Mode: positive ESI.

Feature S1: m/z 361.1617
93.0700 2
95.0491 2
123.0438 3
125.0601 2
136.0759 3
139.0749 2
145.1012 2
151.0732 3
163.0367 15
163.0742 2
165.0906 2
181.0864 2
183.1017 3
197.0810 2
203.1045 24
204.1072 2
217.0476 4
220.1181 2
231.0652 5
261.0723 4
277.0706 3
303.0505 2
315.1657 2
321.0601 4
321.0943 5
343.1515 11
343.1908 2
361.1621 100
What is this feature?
Likely formula C18H26O6 ([M+Na]+, ion C18H26NaO6+). Eluted at 3.8 min.
Fragment ions: 93.0700 C7H9+ | 95.0491 C6H7O+ | 123.0438 C7H7O2+ | 125.0601 C7H9O2+ | 139.0749 C8H11O2+ | 145.1012 C11H13+ | 151.0732 C7H12NaO2+ | 163.0367 C7H8NaO3+ loss of C11H18O3 | 165.0906 C10H13O2+ loss of C8H13NaO4 | 181.0864 C10H13O3+ loss of C8H13NaO3 | 183.1017 C10H15O3+ loss of C8H11NaO3 | 197.0810 C10H13O4+ loss of C8H13NaO2 | 203.1045 C11H16NaO2+ loss of C7H10O4 | 217.0476 C10H10NaO4+ loss of C8H16O2 | 343.1515 C18H24NaO5+ loss of H2O | 361.1621 precursor

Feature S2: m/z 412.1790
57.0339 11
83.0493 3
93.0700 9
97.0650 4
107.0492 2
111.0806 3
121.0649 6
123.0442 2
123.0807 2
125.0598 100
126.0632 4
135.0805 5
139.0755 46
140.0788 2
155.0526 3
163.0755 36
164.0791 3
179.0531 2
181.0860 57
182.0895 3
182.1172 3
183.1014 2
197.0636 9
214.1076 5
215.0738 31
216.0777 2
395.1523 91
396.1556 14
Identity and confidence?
Likely formula C20H26O6S ([M+NH4]+, ion C20H30NO6S+). Eluted at 3.7 min.
Fragment ions: 57.0339 C3H5O+ | 93.0700 C7H9+ | 121.0649 C8H9O+ | 125.0598 C7H9O2+ | 135.0805 C9H11O+ | 139.0755 C8H11O2+ | 163.0755 C10H11O2+ | 181.0860 C10H13O3+ | 197.0636 C10H13O2S+ | 214.1076 C10H16NO4+ loss of C10H14O2S | 215.0738 C10H15O3S+ loss of C10H15NO3 | 395.1523 C20H27O6S+ loss of NH3

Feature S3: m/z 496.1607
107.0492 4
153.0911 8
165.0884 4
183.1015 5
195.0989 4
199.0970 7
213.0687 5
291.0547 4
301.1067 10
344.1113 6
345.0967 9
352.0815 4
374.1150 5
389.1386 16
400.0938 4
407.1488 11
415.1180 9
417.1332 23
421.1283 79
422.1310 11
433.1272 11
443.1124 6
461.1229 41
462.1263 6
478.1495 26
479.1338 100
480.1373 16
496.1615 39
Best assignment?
The ion is C26H26NO9+. Eluted at 3.6 min.
Fragment ions: 153.0911 C9H13O2+ | 183.1015 C10H15O3+ | 199.0970 C10H15O4+ | 301.1067 C17H17O5+ loss of C9H9NO4 | 345.0967 C18H17O7+ loss of C8H9NO2 | 389.1386 C24H21O5+ loss of C2H5NO4 | 407.1488 C24H23O6+ loss of C2H3NO3 | 415.1180 C25H19O6+ loss of CH7NO3 | 417.1332 C25H21O6+ loss of CH5NO3 | 421.1283 C24H21O7+ loss of C2H5NO2 | 433.1272 C25H21O7+ loss of CH5NO2 | 443.1124 C26H19O7+ loss of 2 H2O + NH3 | 461.1229 C26H21O8+ loss of H2O + NH3 | 478.1495 C26H24NO8+ loss of H2O | 479.1338 C26H23O9+ loss of NH3 | 496.1615 precursor

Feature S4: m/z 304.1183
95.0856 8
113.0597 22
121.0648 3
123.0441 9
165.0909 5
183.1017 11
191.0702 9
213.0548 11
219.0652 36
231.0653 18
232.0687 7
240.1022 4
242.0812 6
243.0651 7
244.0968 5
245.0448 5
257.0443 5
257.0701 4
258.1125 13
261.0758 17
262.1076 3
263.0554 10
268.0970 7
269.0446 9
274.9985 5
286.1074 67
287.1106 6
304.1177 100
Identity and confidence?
Likely formula C16H17NO5 ([M+H]+, ion C16H18NO5+). Eluted at 3.6 min.
Fragment ions: 95.0856 C7H11+ | 113.0597 C6H9O2+ loss of C10H9NO3 | 121.0648 C8H9O+ loss of C8H9NO4 | 123.0441 C7H7O2+ loss of C9H11NO3 | 165.0909 C10H13O2+ loss of C6H5NO3 | 183.1017 C10H15O3+ loss of C6H3NO2 | 191.0702 C11H11O3+ loss of C5H7NO2 | 213.0548 C13H9O3+ loss of C3H9NO2 | 219.0652 C12H11O4+ loss of C4H7NO | 231.0653 C13H11O4+ loss of C3H7NO | 240.1022 C15H14NO2+ loss of CH2O2 + H2O | 242.0812 C14H12NO3+ loss of C2H6O2 | 243.0651 C14H11O4+ loss of C2H7NO | 244.0968 C14H14NO3+ loss of C2H4O2 | 245.0448 C13H9O5+ loss of C3H9N | 258.1125 C15H16NO3+ loss of CH2O2 | 261.0758 C14H13O5+ loss of C2H5N | 262.1076 C14H16NO4+ loss of C2H2O | 268.0970 C16H14NO3+ loss of 2 H2O | 286.1074 C16H16NO4+ loss of H2O | 304.1177 precursor

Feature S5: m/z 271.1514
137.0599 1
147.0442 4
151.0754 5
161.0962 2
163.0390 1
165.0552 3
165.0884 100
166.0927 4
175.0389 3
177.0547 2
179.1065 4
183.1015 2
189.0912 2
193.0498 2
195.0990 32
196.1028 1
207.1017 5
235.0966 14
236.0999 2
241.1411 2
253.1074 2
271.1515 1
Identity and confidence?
The ion is C10H19N6O3+. This ion alone may not settle the call. Eluted at 3.1 min.
Fragment ions: 165.0884 C6H9N6+ loss of C4H10O3 | 195.0990 C7H11N6O+ loss of C3H8O2 | 271.1515 precursor

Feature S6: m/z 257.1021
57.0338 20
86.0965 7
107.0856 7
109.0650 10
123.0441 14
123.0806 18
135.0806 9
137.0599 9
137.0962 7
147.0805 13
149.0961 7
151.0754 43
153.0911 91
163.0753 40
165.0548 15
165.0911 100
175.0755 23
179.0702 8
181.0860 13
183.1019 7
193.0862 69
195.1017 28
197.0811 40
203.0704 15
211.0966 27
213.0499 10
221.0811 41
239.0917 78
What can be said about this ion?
Likely formula C12H16O6 ([M+H]+, ion C12H17O6+). Eluted at 3.2 min.
Fragment ions: 57.0338 C3H5O+ | 107.0856 C8H11+ loss of C4H6O6 | 109.0650 C7H9O+ loss of C5H8O5 | 123.0441 C7H7O2+ loss of C5H10O4 | 123.0806 C8H11O+ loss of C4H6O5 | 135.0806 C9H11O+ loss of C3H6O5 | 137.0599 C8H9O2+ loss of C4H8O4 | 137.0962 C9H13O+ loss of C3H4O5 | 147.0805 C10H11O+ loss of C2H6O5 | 149.0961 C10H13O+ loss of C2H4O5 | 151.0754 C9H11O2+ loss of C3H6O4 | 153.0911 C9H13O2+ loss of C3H4O4 | 163.0753 C10H11O2+ loss of C2H6O4 | 165.0548 C9H9O3+ loss of C3H8O3 | 165.0911 C10H13O2+ loss of C2H4O4 | 175.0755 C11H11O2+ loss of CH6O4 | 179.0702 C10H11O3+ loss of C2H6O3 | 181.0860 C10H13O3+ loss of C2H4O3 | 183.1019 C10H15O3+ loss of C2H2O3 | 193.0862 C11H13O3+ loss of CH2O2 + H2O | 195.1017 C11H15O3+ loss of CH2O3 | 197.0811 C10H13O4+ loss of C2H4O2 | 203.0704 C12H11O3+ loss of 3 H2O | 211.0966 C11H15O4+ loss of CH2O2 | 221.0811 C12H13O4+ loss of 2 H2O | 239.0917 C12H15O5+ loss of H2O

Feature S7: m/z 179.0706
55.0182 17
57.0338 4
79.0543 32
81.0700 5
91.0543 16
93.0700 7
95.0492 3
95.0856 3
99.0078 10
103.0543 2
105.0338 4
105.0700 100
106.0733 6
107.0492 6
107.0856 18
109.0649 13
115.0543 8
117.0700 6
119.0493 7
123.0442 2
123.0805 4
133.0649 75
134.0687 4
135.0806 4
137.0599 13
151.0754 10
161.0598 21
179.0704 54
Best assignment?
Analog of 2-(hydroxymethyl)benzoic acid (O=C(O)c1ccccc1CO); mass difference +26.0157, +C2H2. (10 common, 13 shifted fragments) So [M+H]+ of C10H10O3. The formula is firmer than the structure. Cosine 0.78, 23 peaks. Eluted at 3.2 min.
Fragment ions: 55.0182 C3H3O+ loss of C7H8O2 | 57.0338 C3H5O+ loss of C7H6O2 | 79.0543 C6H7+ loss of C4H4O3 | 81.0700 C6H9+ loss of C4H2O3 | 91.0543 C7H7+ loss of C3H4O3 | 93.0700 C7H9+ loss of C3H2O3 | 95.0492 C6H7O+ loss of C4H4O2 | 95.0856 C7H11+ loss of C3O3 | 105.0700 C8H9+ loss of C2H2O3 | 107.0492 C7H7O+ loss of C3H4O2 | 107.0856 C8H11+ loss of C2O3 | 109.0649 C7H9O+ loss of C3H2O2 | 117.0700 C9H9+ loss of CH2O3 | 119.0493 C8H7O+ loss of C2H4O2 | 123.0442 C7H7O2+ loss of C3H4O | 123.0805 C8H11O+ loss of C2O2 | 133.0649 C9H9O+ loss of CH2O2 | 135.0806 C9H11O+ loss of CO2 | 137.0599 C8H9O2+ loss of C2H2O | 151.0754 C9H11O2+ loss of CO | 161.0598 C10H9O2+ loss of H2O | 179.0704 precursor

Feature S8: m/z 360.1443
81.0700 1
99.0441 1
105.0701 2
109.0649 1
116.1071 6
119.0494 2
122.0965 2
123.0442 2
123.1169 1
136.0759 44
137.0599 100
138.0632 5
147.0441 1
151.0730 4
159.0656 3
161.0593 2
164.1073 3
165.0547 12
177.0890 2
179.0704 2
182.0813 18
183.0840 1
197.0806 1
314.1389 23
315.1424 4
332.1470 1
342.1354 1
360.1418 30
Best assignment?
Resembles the [M+H]+ spectrum of a known compound (O=C(O)C(Cc1ccc(O)cc1)NCCc1ccc(O)c(O)c1, m/z 318.1336); the precursor differs by +C2H2O. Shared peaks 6, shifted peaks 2. That gives C19H21NO6 ([M+H]+). The formula is firmer than the structure. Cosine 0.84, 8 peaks. Eluted at 3.2 min.
Fragment ions: 109.0649 C7H9O+ | 119.0494 C8H7O+ | 123.0442 C7H7O2+ | 136.0759 C8H10NO+ | 137.0599 C8H9O2+ | 147.0441 C9H7O2+ | 161.0593 C10H9O2+ loss of C9H13NO4 | 165.0547 C9H9O3+ loss of C10H13NO3 | 179.0704 C10H11O3+ loss of C9H11NO3 | 182.0813 C9H12NO3+ loss of C10H10O3 | 314.1389 C18H20NO4+ loss of CH2O2 | 360.1418 precursor

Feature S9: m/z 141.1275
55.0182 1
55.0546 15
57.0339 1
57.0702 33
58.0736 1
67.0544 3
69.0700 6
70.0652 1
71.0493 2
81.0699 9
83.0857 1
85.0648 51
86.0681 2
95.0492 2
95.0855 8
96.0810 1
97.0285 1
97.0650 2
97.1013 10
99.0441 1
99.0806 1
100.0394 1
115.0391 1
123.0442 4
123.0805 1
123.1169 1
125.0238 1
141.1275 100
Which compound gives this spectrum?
The ion is C9H17O+. Eluted at 3.8 min.
Fragment ions: 55.0546 C4H7+ loss of C5H10O | 57.0702 C4H9+ loss of C5H8O | 67.0544 C5H7+ loss of C4H10O | 69.0700 C5H9+ loss of C4H8O | 71.0493 C4H7O+ loss of C5H10 | 81.0699 C6H9+ loss of C3H8O | 85.0648 C5H9O+ loss of C4H8 | 95.0855 C7H11+ loss of C2H6O | 97.1013 C7H13+ loss of C2H4O | 141.1275 precursor

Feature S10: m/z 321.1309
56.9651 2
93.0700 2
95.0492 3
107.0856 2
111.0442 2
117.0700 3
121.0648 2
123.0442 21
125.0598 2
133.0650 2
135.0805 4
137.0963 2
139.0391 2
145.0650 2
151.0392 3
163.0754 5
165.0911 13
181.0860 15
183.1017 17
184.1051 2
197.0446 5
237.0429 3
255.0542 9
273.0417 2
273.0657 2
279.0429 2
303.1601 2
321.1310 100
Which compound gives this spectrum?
The ion is C15H22NaO6+. This ion alone may not settle the call. Eluted at 3.4 min.
Fragment ions: 93.0700 C7H9+ | 95.0492 C6H7O+ | 107.0856 C8H11+ | 111.0442 C6H7O2+ | 117.0700 C9H9+ | 121.0648 C8H9O+ | 123.0442 C7H7O2+ loss of C8H15NaO4 | 125.0598 C7H9O2+ loss of C8H13NaO4 | 133.0650 C9H9O+ loss of C6H13NaO5 | 135.0805 C9H11O+ loss of C6H11NaO5 | 137.0963 C9H13O+ loss of C6H9NaO5 | 139.0391 C7H7O3+ loss of C8H15NaO3 | 145.0650 C10H9O+ loss of C5H13NaO5 | 151.0392 C8H7O3+ loss of C7H15NaO3 | 163.0754 C10H11O2+ loss of C5H11NaO4 | 165.0911 C10H13O2+ loss of C5H9NaO4 | 181.0860 C10H13O3+ loss of C5H9NaO3 | 183.1017 C10H15O3+ loss of C5H7NaO3 | 197.0446 C9H9O5+ loss of C6H13NaO | 321.1310 precursor

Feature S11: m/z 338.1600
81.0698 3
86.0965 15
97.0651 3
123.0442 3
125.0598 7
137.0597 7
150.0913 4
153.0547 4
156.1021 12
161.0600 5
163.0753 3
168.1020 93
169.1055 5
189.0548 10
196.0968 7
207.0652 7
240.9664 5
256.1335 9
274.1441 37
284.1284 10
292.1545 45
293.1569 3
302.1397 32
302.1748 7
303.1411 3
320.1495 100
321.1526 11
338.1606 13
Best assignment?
Likely formula C17H23NO6 ([M+H]+, ion C17H24NO6+). Eluted at 3.2 min.
Fragment ions: 86.0965 C5H12N+ | 125.0598 C7H9O2+ | 137.0597 C8H9O2+ | 150.0913 C9H12NO+ loss of C8H12O5 | 153.0547 C8H9O3+ loss of C9H15NO3 | 156.1021 C8H14NO2+ loss of C9H10O4 | 161.0600 C10H9O2+ loss of C7H15NO4 | 168.1020 C9H14NO2+ loss of C8H10O4 | 189.0548 C11H9O3+ loss of C6H15NO3 | 196.0968 C10H14NO3+ loss of C7H10O3 | 207.0652 C11H11O4+ loss of C6H13NO2 | 256.1335 C16H18NO2+ loss of CH6O4 | 274.1441 C16H20NO3+ loss of CH2O2 + H2O | 284.1284 C17H18NO3+ loss of 3 H2O | 292.1545 C16H22NO4+ loss of CH2O2 | 302.1397 C17H20NO4+ loss of 2 H2O | 320.1495 C17H22NO5+ loss of H2O | 338.1606 precursor

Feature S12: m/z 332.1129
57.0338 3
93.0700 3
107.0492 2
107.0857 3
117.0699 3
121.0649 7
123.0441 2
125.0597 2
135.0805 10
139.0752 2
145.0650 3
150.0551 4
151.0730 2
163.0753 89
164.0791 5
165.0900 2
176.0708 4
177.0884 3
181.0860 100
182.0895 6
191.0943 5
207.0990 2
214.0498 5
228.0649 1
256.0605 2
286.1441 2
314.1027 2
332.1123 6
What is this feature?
Tentative composition C17H18NO6+. Eluted at 3.8 min.
Fragment ions: 121.0649 C8H9O+ | 135.0805 C9H11O+ loss of C8H7NO5 | 163.0753 C10H11O2+ loss of C7H7NO4 | 176.0708 C10H10NO2+ loss of C7H8O4 | 181.0860 C10H13O3+ loss of C7H5NO3 | 214.0498 C12H8NO3+ loss of C5H10O3 | 332.1123 precursor

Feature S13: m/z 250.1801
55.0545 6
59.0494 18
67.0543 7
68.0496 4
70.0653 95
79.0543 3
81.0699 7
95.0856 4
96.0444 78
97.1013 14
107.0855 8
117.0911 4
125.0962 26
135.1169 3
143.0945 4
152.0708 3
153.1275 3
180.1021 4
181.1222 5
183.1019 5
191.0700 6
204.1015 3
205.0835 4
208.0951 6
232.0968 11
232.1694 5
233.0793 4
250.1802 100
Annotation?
Likely formula C15H23NO2 ([M+H]+, ion C15H24NO2+). Eluted at 3.2 min.
Fragment ions: 55.0545 C4H7+ loss of C11H17NO2 | 59.0494 C3H7O+ loss of C12H17NO | 67.0543 C5H7+ loss of C10H17NO2 | 70.0653 C4H8N+ loss of C11H16O2 | 81.0699 C6H9+ loss of C9H15NO2 | 95.0856 C7H11+ loss of C8H13NO2 | 96.0444 C5H6NO+ loss of C10H18O | 97.1013 C7H13+ loss of C8H11NO2 | 107.0855 C8H11+ loss of C7H13NO2 | 125.0962 C8H13O+ loss of C7H11NO | 180.1021 C10H14NO2+ loss of C5H10 | 181.1222 C11H17O2+ loss of C4H7N | 232.1694 C15H22NO+ loss of H2O | 250.1802 precursor
Chance of each structure for C15H23NO2 [M+H]+: 1-(2,3-dihydro-1H-pyrrol-1-yl)-2-methyldec-8-ene-1,3-dione, CC=CCCCCC(=O)C(C)C(=O)N1C=CCC1, p=0.51 | none of these, p=0.49

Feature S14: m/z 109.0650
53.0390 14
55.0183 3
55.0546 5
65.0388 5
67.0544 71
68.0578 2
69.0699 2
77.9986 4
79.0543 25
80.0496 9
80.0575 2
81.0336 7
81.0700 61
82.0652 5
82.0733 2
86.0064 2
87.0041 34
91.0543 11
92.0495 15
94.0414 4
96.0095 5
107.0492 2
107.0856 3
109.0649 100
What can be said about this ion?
The ion is C7H9O+. Eluted at 3.0 min.
Fragment ions: 53.0390 C4H5+ loss of C3H4O | 55.0546 C4H7+ loss of C3H2O | 65.0388 C5H5+ loss of C2H4O | 67.0544 C5H7+ loss of C2H2O | 79.0543 C6H7+ loss of CH2O | 81.0336 C5H5O+ loss of C2H4 | 81.0700 C6H9+ loss of CO | 91.0543 C7H7+ loss of H2O | 109.0649 precursor

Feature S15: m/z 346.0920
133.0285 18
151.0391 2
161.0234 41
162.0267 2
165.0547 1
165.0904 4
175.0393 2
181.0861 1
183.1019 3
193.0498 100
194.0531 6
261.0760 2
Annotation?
The ion is C17H16NO7+. Eluted at 3.6 min.
Fragment ions: 133.0285 C8H5O2+ | 161.0234 C9H5O3+ loss of C8H11NO4 | 193.0498 C10H9O4+ loss of C7H7NO3

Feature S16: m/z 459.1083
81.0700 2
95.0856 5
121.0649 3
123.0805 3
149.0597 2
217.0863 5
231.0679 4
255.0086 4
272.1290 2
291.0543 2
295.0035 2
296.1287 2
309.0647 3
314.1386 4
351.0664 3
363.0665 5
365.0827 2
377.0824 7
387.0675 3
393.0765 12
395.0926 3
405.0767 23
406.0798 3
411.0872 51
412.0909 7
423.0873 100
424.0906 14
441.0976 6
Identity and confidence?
Best formula C17H12F2N10O4 as [M+H]+; not identified further. Eluted at 3.5 min.
Fragment ions: 377.0824 C16H7F2N10+ loss of CH6O4 | 393.0765 C16H7F2N10O+ loss of CH6O3 | 405.0767 C17H7F2N10O+ loss of 3 H2O | 411.0872 C16H9F2N10O2+ loss of CH4O2 | 423.0873 C17H9F2N10O2+ loss of 2 H2O | 441.0976 C17H11F2N10O3+ loss of H2O

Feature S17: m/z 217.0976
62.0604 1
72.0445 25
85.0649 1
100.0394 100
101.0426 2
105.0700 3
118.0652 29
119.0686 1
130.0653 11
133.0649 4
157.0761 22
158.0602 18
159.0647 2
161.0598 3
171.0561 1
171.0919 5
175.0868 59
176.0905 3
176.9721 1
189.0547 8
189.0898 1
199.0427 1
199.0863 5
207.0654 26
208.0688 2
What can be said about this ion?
The ion is C12H13N2O2+. Likely class: Indoles and derivatives. Eluted at 3.0 min.
Fragment ions: 72.0445 C3H6NO+ loss of C9H7NO | 100.0394 C4H6NO2+ loss of C8H7N | 118.0652 C8H8N+ loss of C4H5NO2 | 130.0653 C9H8N+ loss of C3H5NO2 | 133.0649 C9H9O+ loss of C3H4N2O | 157.0761 C10H9N2+ loss of C2H4O2 | 158.0602 C10H8NO+ loss of C2H5NO | 171.0919 C11H11N2+ loss of CH2O2 | 175.0868 C10H11N2O+ loss of C2H2O | 199.0863 C12H11N2O+ loss of H2O

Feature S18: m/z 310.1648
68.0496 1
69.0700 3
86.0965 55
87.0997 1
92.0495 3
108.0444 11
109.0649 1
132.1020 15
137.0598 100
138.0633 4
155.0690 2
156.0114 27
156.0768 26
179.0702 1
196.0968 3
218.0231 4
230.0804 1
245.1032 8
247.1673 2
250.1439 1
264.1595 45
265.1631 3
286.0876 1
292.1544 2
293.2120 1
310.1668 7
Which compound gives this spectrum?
Tentative composition C16H24NO5+. Eluted at 3.8 min.
Fragment ions: 86.0965 C5H12N+ | 108.0444 C6H6NO+ | 132.1020 C6H14NO2+ loss of C10H10O3 | 137.0598 C8H9O2+ loss of C8H15NO3 | 264.1595 C15H22NO3+ loss of CH2O2 | 310.1668 precursor

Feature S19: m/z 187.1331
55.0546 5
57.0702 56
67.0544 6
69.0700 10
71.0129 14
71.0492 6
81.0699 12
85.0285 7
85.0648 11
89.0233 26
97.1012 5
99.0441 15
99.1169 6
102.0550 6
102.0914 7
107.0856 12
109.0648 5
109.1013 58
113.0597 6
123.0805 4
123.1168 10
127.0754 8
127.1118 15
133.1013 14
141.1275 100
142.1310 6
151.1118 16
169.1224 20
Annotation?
Likely formula C10H18O3 ([M+H]+, ion C10H19O3+). Eluted at 3.8 min.
Fragment ions: 55.0546 C4H7+ loss of C6H12O3 | 57.0702 C4H9+ loss of C6H10O3 | 67.0544 C5H7+ loss of C5H12O3 | 69.0700 C5H9+ loss of C5H10O3 | 71.0129 C3H3O2+ loss of C7H16O | 71.0492 C4H7O+ loss of C6H12O2 | 81.0699 C6H9+ loss of C4H10O3 | 85.0285 C4H5O2+ loss of C6H14O | 85.0648 C5H9O+ loss of C5H10O2 | 89.0233 C3H5O3+ loss of C7H14 | 97.1012 C7H13+ loss of C3H6O3 | 99.0441 C5H7O2+ loss of C5H12O | 99.1169 C7H15+ loss of C3H4O3 | 107.0856 C8H11+ loss of C2H8O3 | 109.0648 C7H9O+ loss of C3H10O2 | 109.1013 C8H13+ loss of C2H6O3 | 113.0597 C6H9O2+ loss of C4H10O | 123.0805 C8H11O+ loss of C2H8O2 | 123.1168 C9H15+ loss of CH2O2 + H2O | 127.0754 C7H11O2+ loss of C3H8O | 127.1118 C8H15O+ loss of C2H4O2 | 133.1013 C10H13+ loss of 3 H2O | 141.1275 C9H17O+ loss of CH2O2 | 151.1118 C10H15O+ loss of 2 H2O | 169.1224 C10H17O2+ loss of H2O

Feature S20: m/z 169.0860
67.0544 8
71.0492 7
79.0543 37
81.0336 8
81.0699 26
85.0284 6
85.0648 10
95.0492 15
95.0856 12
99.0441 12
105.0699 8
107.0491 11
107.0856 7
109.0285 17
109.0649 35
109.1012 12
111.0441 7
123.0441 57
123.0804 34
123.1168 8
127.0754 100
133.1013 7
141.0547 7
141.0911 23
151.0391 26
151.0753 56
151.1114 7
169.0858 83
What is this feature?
Likely formula C9H12O3 ([M+H]+, ion C9H13O3+). Eluted at 3.0 min.
Fragment ions: 67.0544 C5H7+ loss of C4H6O3 | 71.0492 C4H7O+ loss of C5H6O2 | 79.0543 C6H7+ loss of C3H6O3 | 81.0336 C5H5O+ loss of C4H8O2 | 81.0699 C6H9+ loss of C3H4O3 | 85.0284 C4H5O2+ loss of C5H8O | 85.0648 C5H9O+ loss of C4H4O2 | 95.0492 C6H7O+ loss of C3H6O2 | 95.0856 C7H11+ loss of C2H2O3 | 99.0441 C5H7O2+ loss of C4H6O | 105.0699 C8H9+ loss of CH2O2 + H2O | 107.0491 C7H7O+ loss of C2H6O2 | 107.0856 C8H11+ loss of CH2O3 | 109.0285 C6H5O2+ loss of C3H8O | 109.0649 C7H9O+ loss of C2H4O2 | 111.0441 C6H7O2+ loss of C3H6O | 123.0441 C7H7O2+ loss of C2H6O | 123.0804 C8H11O+ loss of CH2O2 | 127.0754 C7H11O2+ loss of C2H2O | 141.0547 C7H9O3+ loss of C2H4 | 141.0911 C8H13O2+ loss of CO | 151.0753 C9H11O2+ loss of H2O | 169.0858 precursor
Chance of each structure for C9H12O3 [M+H]+: 3-methyl-4,7-dioxooct-2-enal, CC(=O)CCC(=O)C(C)=CC=O, p=0.06 | 3-acetyl-4-methylhex-3-ene-2,5-dione, CC(=O)C(C)=C(C(C)=O)C(C)=O, p=0.05 | 4-acetylhept-3-ene-2,6-dione, CC(=O)C=C(CC(C)=O)C(C)=O, p=0.04 | CC(=O)C1=C(C)OC2OCCC12, p=0.04 | none of these, p=0.81

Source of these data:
Source: Alternaria
Mass spectrometer: Q Exactive
Preparation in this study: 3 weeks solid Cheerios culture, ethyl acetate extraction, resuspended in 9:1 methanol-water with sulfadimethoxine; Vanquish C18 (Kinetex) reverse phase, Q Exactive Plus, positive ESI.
This injection: method: C18 reverse phase, positive ESI, Q Exactive; time: 3 weeks; extract: ethyl acetate; material: fungal culture extract
Study: Chemical and Genetic Fungal Diversity
Tags: LCMS, ALTERNARIA
Repository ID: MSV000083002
